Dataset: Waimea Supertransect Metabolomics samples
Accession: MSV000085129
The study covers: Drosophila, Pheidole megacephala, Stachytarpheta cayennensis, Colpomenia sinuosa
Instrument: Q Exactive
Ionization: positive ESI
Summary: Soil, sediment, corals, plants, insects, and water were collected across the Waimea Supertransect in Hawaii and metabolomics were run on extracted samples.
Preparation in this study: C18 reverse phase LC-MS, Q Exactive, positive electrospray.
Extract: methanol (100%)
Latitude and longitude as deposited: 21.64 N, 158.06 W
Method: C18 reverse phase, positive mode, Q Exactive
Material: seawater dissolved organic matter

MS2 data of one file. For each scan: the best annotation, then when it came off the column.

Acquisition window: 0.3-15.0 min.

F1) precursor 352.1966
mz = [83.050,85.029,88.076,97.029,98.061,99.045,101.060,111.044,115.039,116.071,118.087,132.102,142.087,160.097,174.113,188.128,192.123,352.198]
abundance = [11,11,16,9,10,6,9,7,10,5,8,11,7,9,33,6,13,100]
ann = ["C5H7O+","C4H5O2+","C4H10NO+","C5H5O2+","C5H8NO+","C5H7O2+","C5H9O2+","C6H7O2+","C5H7O3+","C5H10NO2+","C5H12NO2+","C6H14NO2+","C7H12NO2+","C7H14NO3+ (loss of C8H16O5)","C8H16NO3+ (loss of C7H14O5)","C9H18NO3+ (loss of C6H12O5)","C8H18NO4+ (loss of C7H12O4)","precursor"]
Result: Ion C15H30NO8+, likely [M+H]+ of C15H29NO8; structure open. Class: Organooxygen compounds. It comes off at 0.8 min.

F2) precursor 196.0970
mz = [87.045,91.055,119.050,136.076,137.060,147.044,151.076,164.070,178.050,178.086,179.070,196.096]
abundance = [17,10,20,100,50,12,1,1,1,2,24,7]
ann = ["","C7H7+ benzyl/tropylium","C8H7O+ (loss of C2H7NO2)","C8H10NO+ tyrosine immonium","C8H9O2+ (loss of C2H5NO)","C9H7O2+ (loss of CH7NO)","C9H11O2+ (loss of CH3NO)","","","","C10H11O3+ (loss of NH3)","precursor"]
Result: [M+H]+, C10H13NO3, COC(=O)C(N)Cc1ccc(O)cc1, Tyrosine methyl ester [level 2]. Belongs to Organic acids and derivatives > Carboxylic acids and derivatives. It comes off at 1.2 min.

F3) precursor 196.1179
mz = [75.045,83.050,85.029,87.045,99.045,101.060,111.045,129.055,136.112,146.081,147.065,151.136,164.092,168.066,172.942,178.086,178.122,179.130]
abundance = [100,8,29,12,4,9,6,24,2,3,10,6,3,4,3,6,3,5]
ann = ["C3H7O2+ (loss of C4H11NO3)","C5H7O+ (loss of C2H11NO4)","C4H5O2+ (loss of C3H13NO3)","C4H7O2+ (loss of C3H11NO3)","","C5H9O2+ (loss of C2H9NO3)","C6H7O2+ (loss of CH11NO3)","C6H9O3+ (loss of CH9NO2)","","","C6H11O4+ (loss of CH7NO)","","","","","","",""]
Result: The ion is C7H18NO5+. Class: Organooxygen compounds. It comes off at 0.8 min.

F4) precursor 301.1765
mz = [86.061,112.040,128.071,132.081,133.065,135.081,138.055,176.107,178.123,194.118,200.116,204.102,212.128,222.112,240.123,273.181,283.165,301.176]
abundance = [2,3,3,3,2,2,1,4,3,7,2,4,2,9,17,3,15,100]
ann = ["C4H8NO+","C5H6NO2+ (loss of C9H19NO3)","C6H10NO2+ (loss of C8H15NO3)","C9H10N+ (loss of C5H15NO5)","C9H9O+ (loss of C5H16N2O4)","C9H11O+ (loss of C5H14N2O4)","C7H8NO2+ (loss of C7H17NO3)","C11H14NO+ (loss of C3H11NO4)","C11H16NO+ (loss of C3H9NO4)","C11H16NO2+ (loss of C3H9NO3)","","C12H14NO2+ (loss of C2H11NO3)","C11H18NO3+ (loss of C3H7NO2)","C12H16NO3+ (loss of C2H9NO2)","C12H18NO4+ (loss of C2H7NO)","C13H25N2O4+ (loss of CO)","C14H23N2O4+ (loss of H2O)","precursor"]
Result: The ion is C14H25N2O5+. It comes off at 1.1 min.

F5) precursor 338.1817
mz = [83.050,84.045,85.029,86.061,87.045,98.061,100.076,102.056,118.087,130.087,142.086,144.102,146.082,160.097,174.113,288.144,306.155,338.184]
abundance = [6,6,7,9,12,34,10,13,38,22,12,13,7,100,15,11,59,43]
ann = ["C5H7O+","C4H6NO+","C4H5O2+","C4H8NO+","C4H7O2+","C5H8NO+","C5H10NO+","C4H8NO2+","C5H12NO2+","C6H12NO2+","C7H12NO2+ (loss of C7H16O6)","C7H14NO2+ (loss of C7H14O6)","C6H12NO3+ (loss of C8H16O5)","C7H14NO3+ (loss of C7H14O5)","C8H16NO3+ (loss of C6H12O5)","","C13H24NO7+ (loss of CH4O)","precursor"]
Result: The ion is C14H28NO8+. Class: Organooxygen compounds. It comes off at 0.8 min.

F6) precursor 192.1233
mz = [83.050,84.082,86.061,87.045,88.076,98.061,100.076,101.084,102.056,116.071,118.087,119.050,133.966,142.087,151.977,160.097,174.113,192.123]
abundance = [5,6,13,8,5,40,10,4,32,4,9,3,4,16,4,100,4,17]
ann = ["C5H7O+ (loss of C3H11NO3)","C5H10N+ (loss of C3H8O4)","C4H8NO+ (loss of C4H10O3)","C4H7O2+ (loss of C4H11NO2)","C4H10NO+ (loss of C4H8O3)","C5H8NO+ (loss of C3H10O3)","C5H10NO+ (loss of C3H8O3)","","C4H8NO2+ (loss of C4H10O2)","C5H10NO2+ (loss of C3H8O2)","C5H12NO2+ (loss of C3H6O2)","","","C7H12NO2+ (loss of CH6O2)","","C7H14NO3+ (loss of CH4O)","","precursor"]
Result: The ion is C8H18NO4+. Class: Organooxygen compounds. It comes off at 0.6 min.

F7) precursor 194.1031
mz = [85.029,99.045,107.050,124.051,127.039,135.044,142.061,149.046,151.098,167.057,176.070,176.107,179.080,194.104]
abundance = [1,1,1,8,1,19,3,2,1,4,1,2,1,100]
ann = ["","","","C5H6N3O+ (loss of C3H6N2)","","C6H5N3O+•","","C6H5N4O+ (loss of C2H7N)","C7H11N4+ (loss of HNCO)","","","","","precursor"]
Result: Ion C8H12N5O+, likely [M+H]+ of C8H11N5O; structure open. It comes off at 0.9 min.
Chance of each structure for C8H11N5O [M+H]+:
  0.16 2-(dimethylamino)-9-methyl-1H-purin-6-one, CN(C)c1nc2c(ncn2C)c(=O)[nH]1
  0.07 CN(C)c1nc(O)c2c(ncn2C)n1
  0.04 2-(dimethylamino)-3-methyl-7H-purin-6-one, CN(C)c1nc(=O)c2[nH]cnc2n1C
  0.73 other

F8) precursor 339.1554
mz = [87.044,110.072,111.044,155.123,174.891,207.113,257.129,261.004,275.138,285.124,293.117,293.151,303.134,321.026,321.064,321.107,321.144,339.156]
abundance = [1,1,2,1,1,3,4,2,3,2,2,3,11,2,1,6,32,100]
ann = ["","","C6H7O2+","","","C11H15N2O2+ (loss of C5H8O4)","C15H17N2O2+ (loss of CH6O4)","","","C16H17N2O3+ (loss of 3 H2O)","","C15H21N2O4+ (loss of CH2O2)","C16H19N2O4+ (loss of 2 H2O)","","","","C16H21N2O5+ (loss of H2O)","precursor"]
Result: Ion C16H23N2O6+, likely [M+H]+ of C16H22N2O6; structure open. It comes off at 1.3 min.

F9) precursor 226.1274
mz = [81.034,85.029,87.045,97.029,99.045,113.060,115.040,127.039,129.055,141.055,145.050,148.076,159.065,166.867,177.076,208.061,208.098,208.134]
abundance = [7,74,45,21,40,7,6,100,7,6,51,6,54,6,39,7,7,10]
ann = ["C5H5O+ (loss of C3H15NO5)","C4H5O2+ (loss of C4H15NO4)","C4H7O2+ (loss of C4H13NO4)","C5H5O2+ (loss of C3H15NO4)","C5H7O2+ (loss of C3H13NO4)","C6H9O2+ (loss of C2H11NO4)","C5H7O3+ (loss of C3H13NO3)","C6H7O3+ (loss of C2H13NO3)","C6H9O3+ (loss of C2H11NO3)","C7H9O3+ (loss of CH11NO3)","C6H9O4+ (loss of C2H11NO2)","","C7H11O4+ (loss of CH9NO2)","","C7H13O5+ (loss of CH7NO)","","",""]
Result: Ion C8H20NO6+, likely [M+NH4]+ of C8H16O6; structure open. Class: Organooxygen compounds. It comes off at 0.8 min.

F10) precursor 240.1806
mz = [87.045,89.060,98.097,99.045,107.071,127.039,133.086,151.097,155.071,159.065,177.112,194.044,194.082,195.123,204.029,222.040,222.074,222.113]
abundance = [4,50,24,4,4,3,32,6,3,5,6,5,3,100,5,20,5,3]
ann = ["","C4H9O2+ (loss of C6H17NO3)","","","C4H11O3+ (loss of C6H15NO2)","","","C6H15O4+ (loss of C4H11NO)","","","C8H17O4+ (loss of C2H9NO)","","","C8H19O5+ (loss of C2H7N)","","","",""]
Result: The ion is C10H26NO5+. Class: Organooxygen compounds. It comes off at 1.3 min.

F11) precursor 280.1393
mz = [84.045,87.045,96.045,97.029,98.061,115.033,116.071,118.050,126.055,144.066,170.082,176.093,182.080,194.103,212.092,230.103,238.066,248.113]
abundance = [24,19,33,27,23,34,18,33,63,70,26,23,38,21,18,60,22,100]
ann = ["C4H6NO+ (loss of C7H16O6)","C4H7O2+ (loss of C7H15NO5)","C5H6NO+ (loss of C6H16O6)","C5H5O2+ (loss of C6H17NO5)","C5H8NO+ (loss of C6H14O6)","","C5H10NO2+ (loss of C6H12O5)","C4H8NO3+ (loss of C7H14O4)","C6H8NO2+ (loss of C5H14O5)","C6H10NO3+ (loss of C5H12O4)","C8H12NO3+ (loss of C3H10O4)","C7H14NO4+ (loss of C4H8O3)","","C7H16NO5+ (loss of C4H6O2)","C10H14NO4+ (loss of CH8O3)","C10H16NO5+ (loss of CH6O2)","","C10H18NO6+ (loss of CH4O)"]
Result: Ion C11H22NO7+, likely [M+H]+ of C11H21NO7; structure open. It comes off at 0.8 min.

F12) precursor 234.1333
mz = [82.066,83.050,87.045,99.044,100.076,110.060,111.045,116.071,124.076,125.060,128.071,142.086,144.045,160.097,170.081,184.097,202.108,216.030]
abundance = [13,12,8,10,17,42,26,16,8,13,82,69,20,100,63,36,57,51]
ann = ["C5H8N+ (loss of C5H12O5)","C5H7O+ (loss of C5H13NO4)","C4H7O2+ (loss of C6H13NO3)","C5H7O2+ (loss of C5H13NO3)","C5H10NO+ (loss of C5H10O4)","C6H8NO+ (loss of C4H12O4)","C6H7O2+ (loss of C4H13NO3)","C5H10NO2+ (loss of C5H10O3)","C7H10NO+ (loss of C3H10O4)","C7H9O2+ (loss of C3H11NO3)","C6H10NO2+ (loss of C4H10O3)","C7H12NO2+ (loss of C3H8O3)","","C7H14NO3+ (loss of C3H6O2)","C8H12NO3+ (loss of C2H8O2)","C9H14NO3+ (loss of CH6O2)","C9H16NO4+ (loss of CH4O)",""]
Result: Ion C10H20NO5+, likely [M+H]+ of C10H19NO5; structure open. Class: Organooxygen compounds. It comes off at 1.5 min.

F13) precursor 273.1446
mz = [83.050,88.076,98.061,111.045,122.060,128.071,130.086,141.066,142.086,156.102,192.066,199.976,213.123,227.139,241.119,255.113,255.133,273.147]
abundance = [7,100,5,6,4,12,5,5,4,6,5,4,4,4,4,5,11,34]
ann = ["C5H7O+ (loss of C7H14N2O4)","C4H10NO+ (loss of C8H11NO4)","C5H8NO+ (loss of C7H13NO4)","C6H7O2+ (loss of C6H14N2O3)","C7H8NO+ (loss of C5H13NO4)","C6H10NO2+ (loss of C6H11NO3)","C6H12NO2+ (loss of C6H9NO3)","C6H9N2O2+ (loss of C6H12O3)","C7H12NO2+ (loss of C5H9NO3)","C8H14NO2+ (loss of C4H7NO3)","C10H10NO3+ (loss of C2H11NO2)","","","","","","","precursor"]
Result: Ion C12H21N2O5+, likely [M+H]+ of C12H20N2O5; structure open. It comes off at 0.9 min.

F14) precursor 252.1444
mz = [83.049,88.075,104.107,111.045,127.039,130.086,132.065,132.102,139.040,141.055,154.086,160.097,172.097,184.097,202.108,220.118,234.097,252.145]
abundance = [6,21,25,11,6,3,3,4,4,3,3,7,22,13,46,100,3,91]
ann = ["","C4H10NO+ (loss of C6H12O5)","","C6H7O2+ (loss of C4H15NO4)","C6H7O3+ (loss of C4H15NO3)","","","C6H14NO2+ (loss of C4H8O4)","","C7H9O3+ (loss of C3H13NO3)","","","C8H14NO3+ (loss of C2H8O3)","C9H14NO3+ (loss of CH8O3)","C9H16NO4+ (loss of CH6O2)","C9H18NO5+ (loss of CH4O)","","precursor"]
Result: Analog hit: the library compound | CC(CO)NC(C=O)C(O)C(O)C(O)CO | [M+H]+ | delta +14.0157 | +CH2. 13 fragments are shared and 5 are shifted. Ion C10H22NO6+, neutral C10H21NO6. The scaffold is a hypothesis. It comes off at 0.6 min.

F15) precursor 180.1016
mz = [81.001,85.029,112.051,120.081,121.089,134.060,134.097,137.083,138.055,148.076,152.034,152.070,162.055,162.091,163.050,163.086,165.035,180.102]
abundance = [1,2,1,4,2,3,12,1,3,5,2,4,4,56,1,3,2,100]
ann = ["","","","C8H10N+ (loss of C2H4O2)","","C8H8NO+ (loss of C2H6O)","C9H12N+ (loss of CH2O2)","","C7H8NO2+ (loss of C3H6)","C9H10NO+ (loss of CH4O)","","","","C10H12NO+ (loss of H2O)","","","","precursor"]
Result: Ion C10H14NO2+, likely [M+H]+ of C10H13NO2; structure open. It comes off at 1.0 min.
Chance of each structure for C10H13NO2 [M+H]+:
  0.10 fusaric acid, CCCCc1ccc(C(=O)O)nc1
  0.04 3-(5-ethyl-2-pyridinyl)propanoic acid, CCc1ccc(CCC(=O)O)nc1
  0.86 other

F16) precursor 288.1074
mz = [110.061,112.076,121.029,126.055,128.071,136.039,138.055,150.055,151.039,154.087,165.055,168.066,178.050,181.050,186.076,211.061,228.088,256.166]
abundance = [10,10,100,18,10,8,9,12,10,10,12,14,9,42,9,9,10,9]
ann = ["C6H8NO+ (loss of C6H10O6)","C6H10NO+ (loss of C6H8O6)","C7H5O2+ (loss of C5H13NO5)","C6H8NO2+ (loss of C6H10O5)","C6H10NO2+ (loss of C6H8O5)","C7H6NO2+ (loss of C5H12O5)","C7H8NO2+ (loss of C5H10O5)","C8H8NO2+ (loss of C4H10O5)","C8H7O3+ (loss of C4H11NO4)","C8H12NO2+ (loss of C4H6O5)","C9H9O3+ (loss of C3H9NO4)","C8H10NO3+ (loss of C4H8O4)","C9H8NO3+ (loss of C3H10O4)","C9H9O4+ (loss of C3H9NO3)","C8H12NO4+ (loss of C4H6O3)","C10H11O5+ (loss of C2H7NO2)","C10H14NO5+ (loss of C2H4O2)",""]
Result: The ion is C12H18NO7+. It comes off at 0.9 min.

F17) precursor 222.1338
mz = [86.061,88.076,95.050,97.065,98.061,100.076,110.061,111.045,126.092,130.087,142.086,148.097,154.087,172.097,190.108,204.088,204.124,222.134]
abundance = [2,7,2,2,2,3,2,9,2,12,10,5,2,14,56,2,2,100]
ann = ["C4H8NO+ (loss of C5H12O4)","C4H10NO+ (loss of C5H10O4)","C6H7O+ (loss of C3H13NO4)","","C5H8NO+ (loss of C4H12O4)","C5H10NO+ (loss of C4H10O4)","","C6H7O2+ (loss of C3H13NO3)","","C6H12NO2+ (loss of C3H8O3)","C7H12NO2+ (loss of C2H8O3)","C6H14NO3+ (loss of C3H6O2)","C8H12NO2+ (loss of CH8O3)","C8H14NO3+ (loss of CH6O2)","C8H16NO4+ (loss of CH4O)","","C9H18NO4+ (loss of H2O)","precursor"]
Result: The ion is C9H20NO5+. Class: Organooxygen compounds. It comes off at 0.6 min.

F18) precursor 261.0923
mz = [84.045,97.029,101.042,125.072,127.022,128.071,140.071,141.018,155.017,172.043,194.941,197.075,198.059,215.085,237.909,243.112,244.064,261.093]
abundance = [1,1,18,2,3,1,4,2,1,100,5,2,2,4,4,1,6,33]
ann = ["","","C5H9S+ (loss of C5H8N2O4)","","","","","","","C7H10NO2S+ (loss of C3H7NO2)","","","","","","","C10H14NO4S+ (loss of NH3)","precursor"]
Result: Ion C10H17N2O4S+, likely [M+H]+ of C10H16N2O4S; structure open. Class: Carboxylic acids and derivatives. It comes off at 1.1 min.

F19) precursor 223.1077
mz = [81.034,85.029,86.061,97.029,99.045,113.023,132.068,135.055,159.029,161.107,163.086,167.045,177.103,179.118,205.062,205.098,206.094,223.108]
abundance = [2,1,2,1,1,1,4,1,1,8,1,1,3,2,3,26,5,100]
ann = ["C5H5O+ (loss of C6H10N2O2)","C4H5O2+ (loss of C7H10N2O)","C4H8NO+ (loss of C7H7NO2)","C5H5O2+ (loss of C6H10N2O)","C5H7O2+ (loss of C6H8N2O)","","C8H8N2+•","","","C10H13N2+ (loss of CH2O3)","","C7H7N2O3+ (loss of C4H8)","C10H13N2O+ (loss of CH2O2)","C10H15N2O+ (loss of CO2)","","C11H13N2O2+ (loss of H2O)","","precursor"]
Result: Ion C11H15N2O3+, likely [M+H]+ of C11H14N2O3; structure open. It comes off at 1.1 min.

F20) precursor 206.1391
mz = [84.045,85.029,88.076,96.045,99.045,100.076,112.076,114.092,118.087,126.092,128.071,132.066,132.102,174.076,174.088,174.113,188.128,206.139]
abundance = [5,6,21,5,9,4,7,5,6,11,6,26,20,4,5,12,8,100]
ann = ["C4H6NO+ (loss of C5H14O3)","C4H5O2+ (loss of C5H15NO2)","C4H10NO+ (loss of C5H10O3)","C5H6NO+ (loss of C4H14O3)","C5H7O2+ (loss of C4H13NO2)","C5H10NO+ (loss of C4H10O3)","C6H10NO+ (loss of C3H10O3)","C6H12NO+ (loss of C3H8O3)","C5H12NO2+ (loss of C4H8O2)","C7H12NO+ (loss of C2H8O3)","C6H10NO2+ (loss of C3H10O2)","C5H10NO3+ (loss of C4H10O)","C6H14NO2+ (loss of C3H6O2)","","","C8H16NO3+ (loss of CH4O)","C9H18NO3+ (loss of H2O)","precursor"]
Result: The ion is C9H20NO4+. It comes off at 0.6 min.

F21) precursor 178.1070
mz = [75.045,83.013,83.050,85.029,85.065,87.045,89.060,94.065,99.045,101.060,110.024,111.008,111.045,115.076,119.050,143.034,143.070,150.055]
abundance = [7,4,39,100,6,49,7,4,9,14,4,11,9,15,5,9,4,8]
ann = ["C3H7O2+ (loss of C4H9NO2)","","C5H7O+ (loss of C2H9NO3)","C4H5O2+ (loss of C3H11NO2)","C5H9O+ (loss of C2H7NO3)","C4H7O2+ (loss of C3H9NO2)","C4H9O2+ (loss of C3H7NO2)","","C5H7O2+ (loss of C2H9NO2)","C5H9O2+ (loss of C2H7NO2)","","","C6H7O2+ (loss of CH9NO2)","C6H11O2+ (loss of CH5NO2)","","","C7H11O3+ (loss of H2O + NH3)",""]
Result: The ion is C7H16NO4+. It comes off at 1.2 min.

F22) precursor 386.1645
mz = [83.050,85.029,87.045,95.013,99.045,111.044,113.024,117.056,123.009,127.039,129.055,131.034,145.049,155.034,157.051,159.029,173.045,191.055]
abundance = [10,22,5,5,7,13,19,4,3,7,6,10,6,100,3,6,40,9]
ann = ["C5H7O+","C4H5O2+","C4H7O2+","C5H3O2+","C5H7O2+","C6H7O2+","C5H5O3+","C5H9O3+","","C6H7O3+","C6H9O3+","C5H7O4+","C6H9O4+","C7H7O4+","","C6H7O5+","C7H9O5+","C7H11O6+ (loss of C7H17NO5)"]
Result: Ion C14H28NO11+, likely [M+NH4]+ of C14H24O11; structure open. Class: Organooxygen compounds. It comes off at 1.2 min.

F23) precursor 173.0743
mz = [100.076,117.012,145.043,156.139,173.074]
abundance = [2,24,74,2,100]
ann = ["","C3H5N2OS+ (loss of C4H8)","C5H9N2OS+ (loss of C2H4)","","precursor"]
Result: Ion C7H13N2OS+, likely [M+H]+ of C7H12N2OS; structure open. It comes off at 1.5 min.
Chance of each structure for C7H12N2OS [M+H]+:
  0.13 3-ethyl-2-ethylimino-1,3-thiazolidin-4-one, CCN=C1SCC(=O)N1CC
  0.09 1,3-diethyl-2-sulfanylideneimidazolidin-4-one, CCN1CC(=O)N(CC)C1=S
  0.78 other

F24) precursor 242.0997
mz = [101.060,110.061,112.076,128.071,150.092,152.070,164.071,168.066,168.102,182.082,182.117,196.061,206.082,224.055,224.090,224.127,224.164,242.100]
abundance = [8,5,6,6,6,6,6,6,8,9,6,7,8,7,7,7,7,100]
ann = ["C5H9O2+ (loss of C4H8NNaO3)","C6H8NO+ (loss of C3H9NaO4)","C6H10NO+ (loss of C3H7NaO4)","C6H10NO2+ (loss of C3H7NaO3)","C9H12NO+ (loss of H5NaO4)","C8H10NO2+ (loss of CH7NaO3)","C9H10NO2+ (loss of H7NaO3)","C8H10NO3+ (loss of CH7NaO2)","C9H14NO2+ (loss of H3NaO3)","C9H12NO3+ (loss of H5NaO2)","","","","","C9H15NNaO4+ (loss of H2O)","","","precursor"]
Result: Ion C9H17NNaO5+, likely [M+Na]+ of C9H17NO5; structure open. Class: Organooxygen compounds. Another ion of the same compound would help confirm this. It comes off at 1.1 min.

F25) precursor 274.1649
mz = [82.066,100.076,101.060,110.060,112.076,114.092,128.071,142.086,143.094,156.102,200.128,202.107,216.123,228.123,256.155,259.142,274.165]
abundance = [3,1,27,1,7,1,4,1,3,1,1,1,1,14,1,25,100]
ann = ["C5H8N+ (loss of C8H16O5)","","C5H9O2+ (loss of C8H15NO3)","","C6H10NO+ (loss of C7H14O4)","","C6H10NO2+ (loss of C7H14O3)","C7H12NO2+ (loss of C6H12O3)","","C8H14NO2+ (loss of C5H10O3)","","","","C11H18NO4+ (loss of C2H6O)","","","precursor"]
Result: Best formula C13H23NO5 as [M+H]+; not identified further. It comes off at 1.5 min.

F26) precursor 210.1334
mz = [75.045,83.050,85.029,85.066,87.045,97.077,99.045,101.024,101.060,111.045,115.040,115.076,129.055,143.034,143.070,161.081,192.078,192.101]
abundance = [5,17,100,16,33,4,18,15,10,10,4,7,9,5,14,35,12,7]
ann = ["C3H7O2+ (loss of C5H13NO3)","C5H7O+ (loss of C3H13NO4)","C4H5O2+ (loss of C4H15NO3)","C5H9O+ (loss of C3H11NO4)","C4H7O2+ (loss of C4H13NO3)","","C5H7O2+ (loss of C3H13NO3)","C4H5O3+ (loss of C4H15NO2)","C5H9O2+ (loss of C3H11NO3)","C6H7O2+ (loss of C2H13NO3)","C5H7O3+ (loss of C3H13NO2)","C6H11O2+ (loss of C2H9NO3)","C6H9O3+ (loss of C2H11NO2)","","C7H11O3+ (loss of CH9NO2)","C7H13O4+ (loss of CH7NO)","",""]
Result: Ion C8H20NO5+, likely [M+NH4]+ of C8H16O5; structure open. Class: Organooxygen compounds. It comes off at 1.0 min.

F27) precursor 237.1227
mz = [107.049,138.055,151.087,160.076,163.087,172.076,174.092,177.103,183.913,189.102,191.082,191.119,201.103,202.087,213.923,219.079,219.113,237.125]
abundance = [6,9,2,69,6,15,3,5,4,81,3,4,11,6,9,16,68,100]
ann = ["C7H7O+ (loss of C5H10N2O2)","C7H8NO2+ (loss of C5H9NO)","","C10H10NO+ (loss of C2H7NO2)","C9H11N2O+ (loss of C3H6O2)","C11H10NO+ (loss of CH7NO2)","","C10H13N2O+ (loss of C2H4O2)","","C11H13N2O+ (loss of CH4O2)","","C11H15N2O+ (loss of CH2O2)","C12H13N2O+ (loss of 2 H2O)","C12H12NO2+ (loss of H2O + NH3)","","","C12H15N2O2+ (loss of H2O)","precursor"]
Result: The ion is C12H17N2O3+. It comes off at 1.0 min.
